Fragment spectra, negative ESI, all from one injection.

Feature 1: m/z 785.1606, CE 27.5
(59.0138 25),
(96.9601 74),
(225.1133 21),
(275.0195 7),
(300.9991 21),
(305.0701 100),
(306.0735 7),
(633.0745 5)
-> Unknown.

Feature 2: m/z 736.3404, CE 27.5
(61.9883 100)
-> Unknown.

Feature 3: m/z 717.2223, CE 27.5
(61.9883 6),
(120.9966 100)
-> No annotation.

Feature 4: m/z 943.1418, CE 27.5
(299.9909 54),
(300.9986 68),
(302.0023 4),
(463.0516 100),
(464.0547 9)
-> No annotation.

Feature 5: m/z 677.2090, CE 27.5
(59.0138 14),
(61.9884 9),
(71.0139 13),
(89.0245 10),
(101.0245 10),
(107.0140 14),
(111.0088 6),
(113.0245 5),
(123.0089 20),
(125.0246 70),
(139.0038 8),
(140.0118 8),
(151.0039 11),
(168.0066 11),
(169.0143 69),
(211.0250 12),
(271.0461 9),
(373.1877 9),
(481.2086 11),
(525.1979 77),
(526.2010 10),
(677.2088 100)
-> The ion is C32H37O16-. (p = 0.99).
Assigned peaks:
- 59.0138 C2H3O2-
- 71.0139 C3H3O2-
- 89.0245 C3H5O3-
- 101.0245 C4H5O3-
- 111.0088 C5H3O3-
- 113.0245 C5H5O3-
- 125.0246 C6H5O3-
- 140.0118 C6H4O4-•
- 168.0066 C7H4O5-•
- 169.0143 C7H5O5-
- 211.0250 C9H7O6-
- 271.0461 C11H11O8-
- 373.1877 C18H29O8-
- 481.2086 C24H33O10- (C8H4O6 lost)
- 525.1979 C25H33O12- (C7H4O4 lost)
- 677.2088 precursor

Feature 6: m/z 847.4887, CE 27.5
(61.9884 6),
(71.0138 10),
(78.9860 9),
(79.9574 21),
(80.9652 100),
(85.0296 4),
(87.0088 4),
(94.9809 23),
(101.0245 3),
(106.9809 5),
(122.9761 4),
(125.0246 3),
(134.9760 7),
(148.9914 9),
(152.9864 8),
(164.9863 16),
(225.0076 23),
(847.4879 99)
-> Unknown.

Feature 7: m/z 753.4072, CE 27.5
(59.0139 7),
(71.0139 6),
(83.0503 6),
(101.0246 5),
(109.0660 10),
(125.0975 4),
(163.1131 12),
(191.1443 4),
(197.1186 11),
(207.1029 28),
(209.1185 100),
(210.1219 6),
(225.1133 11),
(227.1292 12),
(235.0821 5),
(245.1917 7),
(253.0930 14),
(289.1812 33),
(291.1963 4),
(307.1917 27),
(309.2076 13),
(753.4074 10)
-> Precursor ion composition C39H61O14-; no structure assigned.
Assigned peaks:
- 59.0139 C2H3O2-
- 71.0139 C3H3O2-
- 83.0503 C5H7O-
- 101.0246 C4H5O3-
- 109.0660 C7H9O-
- 163.1131 C11H15O-
- 197.1186 C11H17O3-
- 207.1029 C12H15O3-
- 209.1185 C12H17O3-
- 225.1133 C12H17O4-
- 227.1292 C12H19O4-
- 235.0821 C9H15O7-
- 245.1917 C17H25O-
- 253.0930 C9H17O8-
- 289.1812 C18H25O3-
- 307.1917 C18H27O4-
- 309.2076 C18H29O4-
- 753.4074 precursor

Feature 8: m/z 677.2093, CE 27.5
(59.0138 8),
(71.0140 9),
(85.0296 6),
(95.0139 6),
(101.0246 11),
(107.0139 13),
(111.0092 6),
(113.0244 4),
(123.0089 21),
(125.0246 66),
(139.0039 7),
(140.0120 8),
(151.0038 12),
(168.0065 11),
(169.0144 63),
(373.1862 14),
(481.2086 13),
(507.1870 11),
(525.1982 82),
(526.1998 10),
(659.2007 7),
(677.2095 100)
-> C32H37O16-; most likely C32H38O16 as [M-H]-. No structure assigned. (p = 0.98).
Assigned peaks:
- 59.0138 C2H3O2-
- 71.0140 C3H3O2-
- 85.0296 C4H5O2-
- 95.0139 C5H3O2-
- 101.0246 C4H5O3-
- 111.0092 C5H3O3-
- 113.0244 C5H5O3-
- 125.0246 C6H5O3-
- 140.0120 C6H4O4-•
- 168.0065 C7H4O5-•
- 169.0144 C7H5O5-
- 481.2086 C24H33O10- (C8H4O6 lost)
- 507.1870 C25H31O11- (C7H6O5 lost)
- 525.1982 C25H33O12- (C7H4O4 lost)
- 659.2007 C32H35O15- (H2O lost)
- 677.2095 precursor

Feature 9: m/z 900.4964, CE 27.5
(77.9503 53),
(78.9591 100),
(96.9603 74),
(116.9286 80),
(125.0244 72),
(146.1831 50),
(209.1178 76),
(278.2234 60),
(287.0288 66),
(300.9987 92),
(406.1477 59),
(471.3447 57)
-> Unassigned.

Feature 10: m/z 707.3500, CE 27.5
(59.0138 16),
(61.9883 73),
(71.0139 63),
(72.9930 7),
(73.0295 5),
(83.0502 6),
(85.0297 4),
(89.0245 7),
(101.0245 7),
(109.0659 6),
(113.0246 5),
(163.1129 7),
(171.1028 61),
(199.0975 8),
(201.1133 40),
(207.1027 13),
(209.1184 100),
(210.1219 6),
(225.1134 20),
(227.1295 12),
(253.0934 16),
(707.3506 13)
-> The ion is C33H55O16-. (p = 0.93).
Assigned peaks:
- 59.0138 C2H3O2-
- 71.0139 C3H3O2-
- 72.9930 C2HO3-
- 73.0295 C3H5O2-
- 83.0502 C5H7O-
- 85.0297 C4H5O2-
- 89.0245 C3H5O3-
- 101.0245 C4H5O3-
- 109.0659 C7H9O-
- 113.0246 C5H5O3-
- 163.1129 C11H15O-
- 171.1028 C9H15O3-
- 199.0975 C10H15O4-
- 201.1133 C10H17O4-
- 207.1027 C12H15O3-
- 209.1184 C12H17O3-
- 225.1134 C12H17O4-
- 227.1295 C12H19O4-
- 253.0934 C9H17O8-
- 707.3506 precursor

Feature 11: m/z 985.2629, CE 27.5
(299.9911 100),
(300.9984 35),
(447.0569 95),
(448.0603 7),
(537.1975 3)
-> Unassigned.

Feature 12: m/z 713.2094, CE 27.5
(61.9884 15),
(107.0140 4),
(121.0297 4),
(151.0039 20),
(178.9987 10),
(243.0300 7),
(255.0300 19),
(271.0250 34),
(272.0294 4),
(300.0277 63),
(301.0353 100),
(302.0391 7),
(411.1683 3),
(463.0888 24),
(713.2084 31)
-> Unknown.

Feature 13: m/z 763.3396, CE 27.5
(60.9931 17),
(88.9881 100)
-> Unassigned.

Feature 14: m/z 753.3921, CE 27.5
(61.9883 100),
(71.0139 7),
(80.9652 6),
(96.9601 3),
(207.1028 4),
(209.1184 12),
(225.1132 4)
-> Not annotated.

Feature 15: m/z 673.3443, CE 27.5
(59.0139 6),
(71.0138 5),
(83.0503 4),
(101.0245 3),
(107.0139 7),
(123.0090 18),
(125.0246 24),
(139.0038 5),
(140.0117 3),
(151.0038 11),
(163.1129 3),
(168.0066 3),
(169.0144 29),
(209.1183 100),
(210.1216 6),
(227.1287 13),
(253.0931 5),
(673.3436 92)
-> Tentative composition C33H53O14-. (p = 0.63).
Assigned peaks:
- 59.0139 C2H3O2-
- 71.0138 C3H3O2-
- 125.0246 C6H5O3-
- 169.0144 C7H5O5-
- 209.1183 C12H17O3-
- 227.1287 C12H19O4-
- 253.0931 C9H17O8-
- 673.3436 precursor

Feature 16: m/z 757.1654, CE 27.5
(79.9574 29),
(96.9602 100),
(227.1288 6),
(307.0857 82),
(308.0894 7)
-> No annotation.

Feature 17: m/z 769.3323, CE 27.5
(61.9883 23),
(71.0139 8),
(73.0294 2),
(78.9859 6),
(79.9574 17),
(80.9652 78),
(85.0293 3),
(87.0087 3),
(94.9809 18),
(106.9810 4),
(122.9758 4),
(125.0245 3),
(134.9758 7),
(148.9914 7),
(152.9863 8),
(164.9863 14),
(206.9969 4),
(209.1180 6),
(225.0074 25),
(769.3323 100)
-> Not annotated.

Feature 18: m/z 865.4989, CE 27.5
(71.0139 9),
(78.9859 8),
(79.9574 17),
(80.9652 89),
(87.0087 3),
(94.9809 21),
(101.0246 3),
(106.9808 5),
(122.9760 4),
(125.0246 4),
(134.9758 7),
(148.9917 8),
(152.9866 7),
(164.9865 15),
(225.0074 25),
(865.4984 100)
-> Not annotated.

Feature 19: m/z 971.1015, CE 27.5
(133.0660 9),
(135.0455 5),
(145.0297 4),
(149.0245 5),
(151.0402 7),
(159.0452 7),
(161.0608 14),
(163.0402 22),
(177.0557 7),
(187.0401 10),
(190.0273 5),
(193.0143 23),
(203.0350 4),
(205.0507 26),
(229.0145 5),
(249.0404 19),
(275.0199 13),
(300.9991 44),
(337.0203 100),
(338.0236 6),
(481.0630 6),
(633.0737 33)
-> The ion is C41H31O28-. Class: Tannins. (p = 0.99).
Assigned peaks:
- 133.0660 C9H9O-
- 135.0455 C8H7O2-
- 145.0297 C9H5O2-
- 149.0245 C8H5O3-
- 151.0402 C8H7O3-
- 159.0452 C10H7O2-
- 161.0608 C10H9O2-
- 163.0402 C9H7O3-
- 177.0557 C10H9O3-
- 187.0401 C11H7O3-
- 193.0143 C9H5O5-
- 203.0350 C11H7O4-
- 205.0507 C11H9O4-
- 249.0404 C12H9O6-
- 275.0199 C13H7O7-
- 337.0203 C14H9O10-
- 481.0630 C20H17O14-
- 633.0737 C27H21O18-

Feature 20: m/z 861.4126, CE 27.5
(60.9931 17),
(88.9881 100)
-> No confident match or formula.

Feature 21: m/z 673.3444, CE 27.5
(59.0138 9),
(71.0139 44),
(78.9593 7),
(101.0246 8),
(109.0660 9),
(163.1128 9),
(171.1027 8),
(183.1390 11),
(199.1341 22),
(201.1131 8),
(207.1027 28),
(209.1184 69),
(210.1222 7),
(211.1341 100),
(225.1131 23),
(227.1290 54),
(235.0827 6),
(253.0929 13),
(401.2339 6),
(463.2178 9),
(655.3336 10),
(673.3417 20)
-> The ion is C33H53O14-. (p = 0.93).
Assigned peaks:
- 59.0138 C2H3O2-
- 71.0139 C3H3O2-
- 101.0246 C4H5O3-
- 109.0660 C7H9O-
- 163.1128 C11H15O-
- 171.1027 C9H15O3-
- 183.1390 C11H19O2-
- 199.1341 C11H19O3-
- 201.1131 C10H17O4-
- 207.1027 C12H15O3-
- 209.1184 C12H17O3-
- 211.1341 C12H19O3-
- 225.1131 C12H17O4-
- 227.1290 C12H19O4-
- 235.0827 C9H15O7-
- 253.0929 C9H17O8-
- 401.2339 C24H33O5-
- 655.3336 C33H51O13- (H2O lost)
- 673.3417 precursor

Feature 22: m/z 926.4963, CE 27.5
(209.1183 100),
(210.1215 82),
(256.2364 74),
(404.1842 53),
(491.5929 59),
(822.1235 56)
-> No annotation.

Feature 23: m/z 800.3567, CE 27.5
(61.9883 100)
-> Unknown.

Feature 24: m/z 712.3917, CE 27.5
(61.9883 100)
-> No confident match or formula.

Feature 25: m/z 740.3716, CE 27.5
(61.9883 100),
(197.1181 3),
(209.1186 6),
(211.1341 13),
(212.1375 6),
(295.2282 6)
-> Not annotated.

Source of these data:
Source given for the study: Syzygium hancei
Acquired on: Q Exactive
Dataset: Reference metabolome of Syzygium hancei, several tissues, redundant spectra removed
